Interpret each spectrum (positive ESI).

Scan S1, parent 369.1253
327.078 999 = C18H16O4P+; 194.118 350; 222.113 342; 328.082 208; 176.107 135; 233.036 123 = C12H10O3P+; 121.101 100 = C9H13+; 60.045 94; 95.086 89 = C7H11+; 166.123 89; 251.047 81 = C12H12O4P+; 240.124 81; 81.070 74 = C6H9+; 57.070 63 = C4H9+; 167.107 61; 148.112 58; 109.101 54 = C8H13+; 369.125 54 = precursor; 212.128 51; 153.070 48 = C12H9+; 90.977 48; 323.791 47; 91.892 43; 241.128 42; 74.097 41
What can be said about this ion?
Likely formula C21H21O4P ([M+H]+, ion C21H22O4P+). Observed at 352 s.
Structure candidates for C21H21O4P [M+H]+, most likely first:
  2-Isopropylphenyl diphenyl phosphate, CC(C)c1ccccc1OP(=O)(Oc1ccccc1)Oc1ccccc1 0.15
  diphenyl (4-propan-2-ylphenyl) phosphate, CC(C)c1ccc(OP(=O)(Oc2ccccc2)Oc2ccccc2)cc1 0.11
  none of these 0.74

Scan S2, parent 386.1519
327.078 999 = C18H16O4P+; 369.124 330; 328.082 211; 285.173 118; 91.892 99; 370.130 89; 163.076 81; 238.175 81; 83.086 75 = C6H11+; 308.366 72; 98.879 68; 97.065 68 = C6H9O+; 153.923 67; 148.970 65; 119.086 63 = C9H11+; 223.891 62; 77.094 59; 73.924 53; 54.968 50; 50.066 49
Annotation?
Composition C21H25NO4P+; not identified further. This ion alone may not settle the call. Observed at 350 s.

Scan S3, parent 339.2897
339.290 999 = precursor; 83.086 504 = C6H11+; 69.070 482 = C5H9+; 95.086 461 = C7H11+; 81.070 357 = C6H9+; 97.101 271 = C7H13+; 121.101 270 = C9H13+; 67.055 248 = C5H7+; 109.101 244 = C8H13+; 55.055 216 = C4H7+; 57.070 181 = C4H9+; 57.034 138 = C3H5O+; 93.070 137 = C7H9+; 123.117 135 = C9H15+; 111.117 126 = C8H15+; 71.086 107 = C5H11+; 107.086 99 = C8H11+; 97.065 93 = C6H9O+; 135.117 85 = C10H15+; 265.254 75 = C18H33O+; 91.891 73; 149.133 68 = C11H17+; 60.045 64; 84.089 63; 85.102 61 = C6H13+; 232.956 60; 300.998 59; 53.031 53
Identity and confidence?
Composition C21H39O3+; not identified further. Observed at 383 s.

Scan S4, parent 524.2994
339.290 999 = C21H39O3+; 340.293 204; 83.086 163 = C6H11+; 95.086 150 = C7H11+; 81.070 140 = C6H9+; 69.070 130 = C5H9+; 135.117 111 = C10H15+; 109.101 93 = C8H13+; 67.055 92 = C5H7+; 121.101 84 = C9H13+; 55.055 77 = C4H7+; 97.101 73 = C7H13+; 57.034 71 = C3H5O+; 88.039 55 = C3H6NO2+; 57.070 51 = C4H9+; 167.980 46; 93.070 43 = C7H9+
What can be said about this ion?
Composition C24H47NO9P+; not identified further. Observed at 302 s.

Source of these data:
Sample origin: Homo sapiens
Mass spectrometer: Q Exactive
Material: human milk
